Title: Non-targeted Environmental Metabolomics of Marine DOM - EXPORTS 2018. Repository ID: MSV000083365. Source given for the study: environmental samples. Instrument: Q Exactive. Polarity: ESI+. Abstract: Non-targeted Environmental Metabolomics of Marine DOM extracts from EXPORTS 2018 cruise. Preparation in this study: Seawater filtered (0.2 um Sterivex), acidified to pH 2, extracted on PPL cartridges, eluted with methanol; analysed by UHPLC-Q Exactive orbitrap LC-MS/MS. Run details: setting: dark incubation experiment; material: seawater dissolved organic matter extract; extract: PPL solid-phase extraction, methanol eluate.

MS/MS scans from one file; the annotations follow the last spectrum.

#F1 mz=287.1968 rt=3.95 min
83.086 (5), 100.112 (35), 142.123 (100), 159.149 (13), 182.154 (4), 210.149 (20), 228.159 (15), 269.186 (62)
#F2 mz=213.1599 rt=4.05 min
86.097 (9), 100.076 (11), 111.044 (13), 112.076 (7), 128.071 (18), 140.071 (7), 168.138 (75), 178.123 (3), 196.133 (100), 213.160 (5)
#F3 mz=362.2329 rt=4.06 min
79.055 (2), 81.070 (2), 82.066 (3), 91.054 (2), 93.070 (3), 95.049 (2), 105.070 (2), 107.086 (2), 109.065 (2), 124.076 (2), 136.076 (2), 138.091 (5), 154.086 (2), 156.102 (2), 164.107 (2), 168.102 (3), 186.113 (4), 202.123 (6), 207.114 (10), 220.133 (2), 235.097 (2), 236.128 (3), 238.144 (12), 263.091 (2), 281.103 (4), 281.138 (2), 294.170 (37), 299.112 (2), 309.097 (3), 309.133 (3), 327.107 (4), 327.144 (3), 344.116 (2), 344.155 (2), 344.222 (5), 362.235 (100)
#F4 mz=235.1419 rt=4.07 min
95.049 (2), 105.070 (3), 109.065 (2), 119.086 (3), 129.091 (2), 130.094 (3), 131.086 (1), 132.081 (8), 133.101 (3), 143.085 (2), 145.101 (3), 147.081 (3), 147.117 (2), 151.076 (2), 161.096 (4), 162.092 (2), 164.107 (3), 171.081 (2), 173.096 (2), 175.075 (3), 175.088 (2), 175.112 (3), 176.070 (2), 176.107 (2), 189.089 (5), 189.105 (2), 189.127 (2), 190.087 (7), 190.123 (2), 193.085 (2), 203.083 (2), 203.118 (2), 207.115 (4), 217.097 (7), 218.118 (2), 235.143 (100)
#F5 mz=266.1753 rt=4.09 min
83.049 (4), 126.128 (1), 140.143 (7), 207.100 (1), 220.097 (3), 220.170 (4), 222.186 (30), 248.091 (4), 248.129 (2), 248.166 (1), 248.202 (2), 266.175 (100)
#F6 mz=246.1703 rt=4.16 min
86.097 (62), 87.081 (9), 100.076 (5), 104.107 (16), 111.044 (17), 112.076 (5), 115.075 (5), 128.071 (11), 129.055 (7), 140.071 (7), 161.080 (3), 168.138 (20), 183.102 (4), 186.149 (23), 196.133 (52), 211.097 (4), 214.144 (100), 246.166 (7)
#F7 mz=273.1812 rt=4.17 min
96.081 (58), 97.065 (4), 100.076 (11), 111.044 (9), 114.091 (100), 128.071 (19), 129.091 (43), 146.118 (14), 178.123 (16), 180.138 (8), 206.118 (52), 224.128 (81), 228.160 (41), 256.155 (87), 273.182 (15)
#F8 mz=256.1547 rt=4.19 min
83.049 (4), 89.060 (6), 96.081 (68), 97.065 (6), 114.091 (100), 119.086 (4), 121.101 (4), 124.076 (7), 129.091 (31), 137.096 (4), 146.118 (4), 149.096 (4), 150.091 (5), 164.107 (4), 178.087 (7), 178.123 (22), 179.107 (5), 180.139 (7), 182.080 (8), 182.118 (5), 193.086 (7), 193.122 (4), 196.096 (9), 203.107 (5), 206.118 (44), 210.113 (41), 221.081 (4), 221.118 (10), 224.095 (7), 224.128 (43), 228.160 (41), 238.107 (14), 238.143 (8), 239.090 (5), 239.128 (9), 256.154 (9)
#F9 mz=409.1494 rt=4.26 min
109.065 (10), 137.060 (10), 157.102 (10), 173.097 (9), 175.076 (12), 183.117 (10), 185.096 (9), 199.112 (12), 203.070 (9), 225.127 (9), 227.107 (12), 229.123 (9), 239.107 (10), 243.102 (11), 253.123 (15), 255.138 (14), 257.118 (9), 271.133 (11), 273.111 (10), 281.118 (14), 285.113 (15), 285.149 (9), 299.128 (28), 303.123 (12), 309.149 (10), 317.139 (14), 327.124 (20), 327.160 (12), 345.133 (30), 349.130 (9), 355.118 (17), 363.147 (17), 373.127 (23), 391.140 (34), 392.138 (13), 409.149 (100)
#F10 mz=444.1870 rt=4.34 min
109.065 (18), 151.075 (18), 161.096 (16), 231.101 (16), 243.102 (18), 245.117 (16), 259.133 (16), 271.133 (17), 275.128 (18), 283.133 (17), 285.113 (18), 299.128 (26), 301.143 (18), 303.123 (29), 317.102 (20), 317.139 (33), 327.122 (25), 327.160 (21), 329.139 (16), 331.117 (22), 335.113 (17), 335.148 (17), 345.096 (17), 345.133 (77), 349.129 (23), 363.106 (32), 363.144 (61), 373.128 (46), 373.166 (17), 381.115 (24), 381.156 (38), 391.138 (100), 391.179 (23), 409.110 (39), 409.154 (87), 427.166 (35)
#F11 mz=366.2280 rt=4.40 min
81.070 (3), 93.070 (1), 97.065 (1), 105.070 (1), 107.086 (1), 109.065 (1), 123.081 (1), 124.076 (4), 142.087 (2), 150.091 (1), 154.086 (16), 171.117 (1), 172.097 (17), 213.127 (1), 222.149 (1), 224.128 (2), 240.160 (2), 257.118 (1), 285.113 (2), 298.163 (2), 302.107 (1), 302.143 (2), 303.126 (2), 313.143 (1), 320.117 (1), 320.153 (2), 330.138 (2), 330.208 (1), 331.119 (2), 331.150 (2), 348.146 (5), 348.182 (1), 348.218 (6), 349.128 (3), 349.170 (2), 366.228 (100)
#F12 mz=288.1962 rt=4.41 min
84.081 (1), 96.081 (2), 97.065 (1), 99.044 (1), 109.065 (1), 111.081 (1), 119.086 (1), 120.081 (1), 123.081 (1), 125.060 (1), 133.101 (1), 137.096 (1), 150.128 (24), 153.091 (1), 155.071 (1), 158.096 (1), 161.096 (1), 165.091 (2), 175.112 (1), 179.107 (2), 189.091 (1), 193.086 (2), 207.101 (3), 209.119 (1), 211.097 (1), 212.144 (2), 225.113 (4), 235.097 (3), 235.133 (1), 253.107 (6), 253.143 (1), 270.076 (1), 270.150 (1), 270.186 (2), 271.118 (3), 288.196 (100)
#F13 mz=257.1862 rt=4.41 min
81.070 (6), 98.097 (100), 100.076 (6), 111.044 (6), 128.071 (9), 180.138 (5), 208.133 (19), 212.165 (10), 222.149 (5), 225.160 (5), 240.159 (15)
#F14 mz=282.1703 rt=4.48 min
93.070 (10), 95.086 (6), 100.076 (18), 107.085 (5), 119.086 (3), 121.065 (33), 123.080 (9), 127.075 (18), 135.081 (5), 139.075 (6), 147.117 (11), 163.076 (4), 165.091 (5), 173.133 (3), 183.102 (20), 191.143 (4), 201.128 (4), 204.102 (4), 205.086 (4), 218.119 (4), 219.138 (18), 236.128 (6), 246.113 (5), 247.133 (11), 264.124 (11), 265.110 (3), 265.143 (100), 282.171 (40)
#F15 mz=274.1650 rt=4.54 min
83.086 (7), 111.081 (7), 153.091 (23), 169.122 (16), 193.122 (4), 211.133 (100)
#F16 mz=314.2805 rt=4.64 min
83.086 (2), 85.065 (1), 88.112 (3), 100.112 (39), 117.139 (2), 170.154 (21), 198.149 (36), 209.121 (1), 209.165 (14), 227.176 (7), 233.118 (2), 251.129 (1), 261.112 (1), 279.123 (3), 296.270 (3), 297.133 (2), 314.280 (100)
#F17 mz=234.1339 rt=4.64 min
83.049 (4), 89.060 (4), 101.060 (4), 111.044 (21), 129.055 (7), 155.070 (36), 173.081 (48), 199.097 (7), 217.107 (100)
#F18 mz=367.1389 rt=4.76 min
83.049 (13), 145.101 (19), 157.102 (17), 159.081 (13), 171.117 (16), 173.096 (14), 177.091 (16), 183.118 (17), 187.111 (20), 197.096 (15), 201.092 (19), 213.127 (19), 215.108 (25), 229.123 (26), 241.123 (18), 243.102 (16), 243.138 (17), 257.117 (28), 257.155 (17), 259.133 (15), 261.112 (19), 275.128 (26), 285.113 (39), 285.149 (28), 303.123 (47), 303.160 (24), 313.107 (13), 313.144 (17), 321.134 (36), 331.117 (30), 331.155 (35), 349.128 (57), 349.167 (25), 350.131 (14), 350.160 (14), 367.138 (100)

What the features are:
F1 (287.1968): Likely formula C14H26N2O4 ([M+H]+, ion C14H27N2O4+). Class: Fatty Acyls.
Structure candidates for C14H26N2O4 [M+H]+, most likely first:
CC(=O)NCCCCCCNC(=O)CCCCC(=O)O (in silico) (17%)
something else (83%)
Peak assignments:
83.086 C6H11+
100.112 C6H14N+ loss of C8H13NO4
142.123 C8H16NO+ loss of C6H11NO3
159.149 C8H19N2O+ loss of C6H8O3
182.154 C11H20NO+ loss of C3H7NO3
210.149 C12H20NO2+ loss of C2H7NO2
228.159 C12H22NO3+ loss of C2H5NO
269.186 C14H25N2O3+ loss of H2O
F2 (213.1599): The ion is C11H21N2O2+.
Peak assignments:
86.097 C5H12N+ loss of C6H9NO2
100.076 C5H10NO+ loss of C6H11NO
111.044 C6H7O2+ loss of C5H14N2
112.076 C6H10NO+ loss of C5H11NO
128.071 C6H10NO2+ loss of C5H11N
140.071 C7H10NO2+ loss of C4H11N
168.138 C10H18NO+ loss of CH3NO
196.133 C11H18NO2+ loss of NH3
213.160 C11H21N2O2+ precursor
F3 (362.2329): Likely formula C21H31NO4 ([M+H]+, ion C21H32NO4+).
Peak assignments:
79.055 C6H7+
81.070 C6H9+
82.066 C5H8N+
91.054 C7H7+
93.070 C7H9+
95.049 C6H7O+
105.070 C8H9+
107.086 C8H11+
109.065 C7H9O+
124.076 C7H10NO+
136.076 C8H10NO+
138.091 C8H12NO+
154.086 C8H12NO2+
156.102 C8H14NO2+
164.107 C10H14NO+ loss of C11H18O3
168.102 C9H14NO2+ loss of C12H18O2
186.113 C9H16NO3+ loss of C12H16O
202.123 C13H16NO+ loss of C8H16O3
220.133 C13H18NO2+ loss of C8H14O2
235.097 C13H15O4+ loss of C8H17N
236.128 C13H18NO3+ loss of C8H14O
238.144 C13H20NO3+ loss of C8H12O
294.170 C16H24NO4+ loss of C5H8
344.222 C21H30NO3+ loss of H2O
362.235 C21H32NO4+ precursor
F4 (235.1419): The ion is C11H20N2NaO2+. Another ion of the same compound would help confirm this.
Peak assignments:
95.049 C6H7O+ loss of C5H13N2NaO
105.070 C8H9+ loss of C3H11N2NaO2
109.065 C7H9O+ loss of C4H11N2NaO
119.086 C9H11+ loss of C2H9N2NaO2
129.091 C7H13O2+ loss of C4H7N2Na
131.086 C10H11+ loss of CH9N2NaO2
132.081 C9H10N+ loss of C2H10NNaO2
133.101 C10H13+ loss of CH7N2NaO2
143.085 C11H11+ loss of H9N2NaO2
145.101 C11H13+ loss of H7N2NaO2
147.081 C10H11O+ loss of CH9N2NaO
147.117 C11H15+ loss of H5N2NaO2
151.076 C9H11O2+ loss of C2H9N2Na
161.096 C11H13O+ loss of H7N2NaO
162.092 C10H12NO+ loss of CH8NNaO
164.107 C10H14NO+ loss of CH6NNaO
176.107 C11H14NO+ loss of H6NNaO
189.089 C10H14NaO2+ loss of CH6N2
235.143 C11H20N2NaO2+ precursor
F5 (266.1753): The ion is C15H24NO3+.
Peak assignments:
83.049 C5H7O+ loss of C10H17NO2
140.143 C9H18N+ loss of C6H6O3
220.170 C14H22NO+ loss of CH2O2
222.186 C14H24NO+ loss of CO2
266.175 C15H24NO3+ precursor
F6 (246.1703): The ion is C12H24NO4+.
Peak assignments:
86.097 C5H12N+ loss of C7H12O4
87.081 C5H11O+ loss of C7H13NO3
100.076 C5H10NO+ loss of C7H14O3
104.107 C5H14NO+ loss of C7H10O3
111.044 C6H7O2+ loss of C6H17NO2
112.076 C6H10NO+ loss of C6H14O3
115.075 C6H11O2+ loss of C6H13NO2
128.071 C6H10NO2+ loss of C6H14O2
129.055 C6H9O3+ loss of C6H15NO
168.138 C10H18NO+ loss of C2H6O3
183.102 C10H15O3+ loss of C2H9NO
186.149 C10H20NO2+ loss of C2H4O2
196.133 C11H18NO2+ loss of CH6O2
214.144 C11H20NO3+ loss of CH4O
F7 (273.1812): Likely formula C13H24N2O4 ([M+H]+, ion C13H25N2O4+). Class: Fatty Acyls.
Structure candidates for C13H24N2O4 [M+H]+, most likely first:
COC(=O)CCCCCNC(=O)CCCCC(N)=O (in silico) (19%)
something else (81%)
Peak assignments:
96.081 C6H10N+ loss of C7H15NO4
97.065 C6H9O+ loss of C7H16N2O3
100.076 C5H10NO+ loss of C8H15NO3
111.044 C6H7O2+ loss of C7H18N2O2
114.091 C6H12NO+ loss of C7H13NO3
128.071 C6H10NO2+ loss of C7H15NO2
129.091 C7H13O2+ loss of C6H12N2O2
146.118 C7H16NO2+ loss of C6H9NO2
178.123 C11H16NO+ loss of C2H9NO3
180.138 C11H18NO+ loss of C2H7NO3
206.118 C12H16NO2+ loss of CH9NO2
224.128 C12H18NO3+ loss of CH7NO
228.160 C12H22NO3+ loss of CH3NO
256.155 C13H22NO4+ loss of NH3
273.182 C13H25N2O4+ precursor
F8 (256.1547): The ion is C13H22NO4+.
Peak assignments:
89.060 C4H9O2+ loss of C9H13NO2
96.081 C6H10N+ loss of C7H12O4
97.065 C6H9O+ loss of C7H13NO3
114.091 C6H12NO+ loss of C7H10O3
124.076 C7H10NO+ loss of C6H12O3
129.091 C7H13O2+ loss of C6H9NO2
150.091 C9H12NO+ loss of C4H10O3
164.107 C10H14NO+ loss of C3H8O3
178.087 C10H12NO2+ loss of C3H10O2
178.123 C11H16NO+ loss of C2H6O3
179.107 C11H15O2+ loss of C2H7NO2
180.139 C11H18NO+ loss of C2H4O3
182.080 C9H12NO3+ loss of C4H10O
182.118 C10H16NO2+ loss of C3H6O2
193.086 C11H13O3+ loss of C2H9NO
193.122 C12H17O2+ loss of CH5NO2
196.096 C10H14NO3+ loss of C3H8O
203.107 C13H15O2+ loss of 2 H2O + NH3
206.118 C12H16NO2+ loss of CH6O2
210.113 C11H16NO3+ loss of C2H6O
221.118 C13H17O3+ loss of H2O + NH3
224.128 C12H18NO3+ loss of CH4O
228.160 C12H22NO3+ loss of CO
238.143 C13H20NO3+ loss of H2O
239.128 C13H19O4+ loss of NH3
256.154 C13H22NO4+ precursor
F9 (409.1494): The ion is C20H25O9+.
Peak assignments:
109.065 C7H9O+
137.060 C8H9O2+
157.102 C12H13+
173.097 C12H13O+
175.076 C11H11O2+
183.117 C14H15+
185.096 C13H13O+
199.112 C14H15O+
203.070 C12H11O3+
225.127 C16H17O+ loss of C4H8O8
227.107 C15H15O2+ loss of C5H10O7
229.123 C15H17O2+ loss of C5H8O7
239.107 C16H15O2+ loss of C4H10O7
243.102 C15H15O3+ loss of C5H10O6
253.123 C17H17O2+ loss of C3H8O7
255.138 C17H19O2+ loss of C3H6O7
257.118 C16H17O3+ loss of C4H8O6
271.133 C17H19O3+ loss of C3H6O6
273.111 C16H17O4+ loss of C4H8O5
281.118 C18H17O3+ loss of C2H8O6
285.113 C17H17O4+ loss of C3H8O5
285.149 C18H21O3+ loss of C2H4O6
299.128 C18H19O4+ loss of C2H6O5
303.123 C17H19O5+ loss of C3H6O4
317.139 C18H21O5+ loss of C2H4O4
327.124 C19H19O5+ loss of CH6O4
345.133 C19H21O6+ loss of CH2O2 + H2O
355.118 C20H19O6+ loss of 3 H2O
391.140 C20H23O8+ loss of H2O
409.149 C20H25O9+ precursor
F10 (444.1870): Likely formula C20H26O10 ([M+NH4]+, ion C20H30NO10+).
Peak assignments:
109.065 C7H9O+
151.075 C9H11O2+
161.096 C11H13O+
231.101 C14H15O3+
243.102 C15H15O3+
245.117 C15H17O3+ loss of C5H13NO7
259.133 C16H19O3+ loss of C4H11NO7
271.133 C17H19O3+ loss of C3H11NO7
275.128 C16H19O4+ loss of C4H11NO6
283.133 C18H19O3+ loss of C2H11NO7
285.113 C17H17O4+ loss of C3H13NO6
299.128 C18H19O4+ loss of C2H11NO6
301.143 C18H21O4+ loss of C2H9NO6
303.123 C17H19O5+ loss of C3H11NO5
317.102 C17H17O6+ loss of C3H13NO4
317.139 C18H21O5+ loss of C2H9NO5
329.139 C19H21O5+ loss of CH9NO5
335.113 C17H19O7+ loss of C3H11NO3
335.148 C18H23O6+ loss of C2H7NO4
345.096 C18H17O7+ loss of C2H13NO3
345.133 C19H21O6+ loss of CH9NO4
349.129 C18H21O7+ loss of C2H9NO3
363.144 C19H23O7+ loss of CH7NO3
373.128 C20H21O7+ loss of H9NO3
391.138 C20H23O8+ loss of 2 H2O + NH3
F11 (366.2280): The ion is C20H32NO5+.
Peak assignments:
81.070 C6H9+
93.070 C7H9+
97.065 C6H9O+
105.070 C8H9+
107.086 C8H11+
109.065 C7H9O+
124.076 C7H10NO+
142.087 C7H12NO2+
150.091 C9H12NO+
154.086 C8H12NO2+
171.117 C13H15+ loss of C7H17NO5
172.097 C8H14NO3+ loss of C12H18O2
222.149 C13H20NO2+ loss of C7H12O3
224.128 C12H18NO3+ loss of C8H14O2
240.160 C13H22NO3+ loss of C7H10O2
366.228 C20H32NO5+ precursor
F12 (288.1962): The ion is C18H26NO2+.
Peak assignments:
84.081 C5H10N+
96.081 C6H10N+ loss of C12H16O2
99.044 C5H7O2+ loss of C13H19N
119.086 C9H11+ loss of C9H15NO2
120.081 C8H10N+ loss of C10H16O2
133.101 C10H13+ loss of C8H13NO2
137.096 C9H13O+ loss of C9H13NO
150.128 C10H16N+ loss of C8H10O2
153.091 C9H13O2+ loss of C9H13N
158.096 C11H12N+ loss of C7H14O2
161.096 C11H13O+ loss of C7H13NO
165.091 C10H13O2+ loss of C8H13N
179.107 C11H15O2+ loss of C7H11N
189.091 C12H13O2+ loss of C6H13N
212.144 C15H18N+ loss of C3H8O2
270.186 C18H24NO+ loss of H2O
288.196 C18H26NO2+ precursor
F13 (257.1862): Likely formula C13H24N2O3 ([M+H]+, ion C13H25N2O3+).
Peak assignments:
81.070 C6H9+ loss of C7H16N2O3
98.097 C6H12N+ loss of C7H13NO3
100.076 C5H10NO+ loss of C8H15NO2
111.044 C6H7O2+ loss of C7H18N2O
128.071 C6H10NO2+ loss of C7H15NO
180.138 C11H18NO+ loss of C2H7NO2
208.133 C12H18NO2+ loss of CH7NO
212.165 C12H22NO2+ loss of CH3NO
222.149 C13H20NO2+ loss of H2O + NH3
225.160 C12H21N2O2+ loss of CH4O
240.159 C13H22NO3+ loss of NH3
F14 (282.1703): The ion is C15H24NO4+.
Peak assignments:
93.070 C7H9+ loss of C8H15NO4
95.086 C7H11+ loss of C8H13NO4
100.076 C5H10NO+ loss of C10H14O3
107.085 C8H11+ loss of C7H13NO4
121.065 C8H9O+ loss of C7H15NO3
127.075 C7H11O2+ loss of C8H13NO2
135.081 C9H11O+ loss of C6H13NO3
139.075 C8H11O2+ loss of C7H13NO2
147.117 C11H15+ loss of C4H9NO4
163.076 C10H11O2+ loss of C5H13NO2
165.091 C10H13O2+ loss of C5H11NO2
183.102 C10H15O3+ loss of C5H9NO
201.128 C14H17O+ loss of CH7NO3
219.138 C14H19O2+ loss of CH5NO2
236.128 C13H18NO3+ loss of C2H6O
247.133 C15H19O3+ loss of H2O + NH3
265.143 C15H21O4+ loss of NH3
282.171 C15H24NO4+ precursor
F15 (274.1650): The ion is C13H24NO5+.
Peak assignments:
83.086 C6H11+ loss of C7H13NO5
111.081 C7H11O+ loss of C6H13NO4
153.091 C9H13O2+ loss of C4H11NO3
169.122 C10H17O2+ loss of C3H7NO3
193.122 C12H17O2+ loss of CH7NO3
211.133 C12H19O3+ loss of CH5NO2
F16 (314.2805): Likely formula C17H35N3O2 ([M+H]+, ion C17H36N3O2+).
Structure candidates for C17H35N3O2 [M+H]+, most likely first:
CCCCCNC(=O)CCCCC(=O)NCCCCCCN (in silico) (20%)
something else (80%)
Peak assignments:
83.086 C6H11+
88.112 C5H14N+
100.112 C6H14N+
117.139 C6H17N2+ loss of C11H19NO2
170.154 C10H20NO+ loss of C7H16N2O
198.149 C11H20NO2+ loss of C6H16N2
227.176 C12H23N2O2+ loss of C5H13N
296.270 C17H34N3O+ loss of H2O
314.280 C17H36N3O2+ precursor
F17 (234.1339): The ion is C10H20NO5+.
Peak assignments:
89.060 C4H9O2+ loss of C6H11NO3
111.044 C6H7O2+ loss of C4H13NO3
129.055 C6H9O3+ loss of C4H11NO2
155.070 C8H11O3+ loss of C2H9NO2
173.081 C8H13O4+ loss of C2H7NO
199.097 C10H15O4+ loss of H2O + NH3
217.107 C10H17O5+ loss of NH3
F18 (367.1389): The ion is C18H23O8+.
Peak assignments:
83.049 C5H7O+
145.101 C11H13+
157.102 C12H13+
159.081 C11H11O+
171.117 C13H15+ loss of C5H8O8
173.096 C12H13O+ loss of C6H10O7
177.091 C11H13O2+ loss of C7H10O6
183.118 C14H15+ loss of C4H8O8
187.111 C13H15O+ loss of C5H8O7
197.096 C14H13O+ loss of C4H10O7
201.092 C13H13O2+ loss of C5H10O6
213.127 C15H17O+ loss of C3H6O7
215.108 C14H15O2+ loss of C4H8O6
229.123 C15H17O2+ loss of C3H6O6
241.123 C16H17O2+ loss of C2H6O6
243.102 C15H15O3+ loss of C3H8O5
243.138 C16H19O2+ loss of C2H4O6
257.117 C16H17O3+ loss of C2H6O5
259.133 C16H19O3+ loss of C2H4O5
261.112 C15H17O4+ loss of C3H6O4
275.128 C16H19O4+ loss of C2H4O4
285.113 C17H17O4+ loss of CH6O4
303.123 C17H19O5+ loss of CH2O2 + H2O
313.107 C18H17O5+ loss of 3 H2O
321.134 C17H21O6+ loss of CH2O2
331.117 C18H19O6+ loss of 2 H2O
349.128 C18H21O7+ loss of H2O
367.138 C18H23O8+ precursor
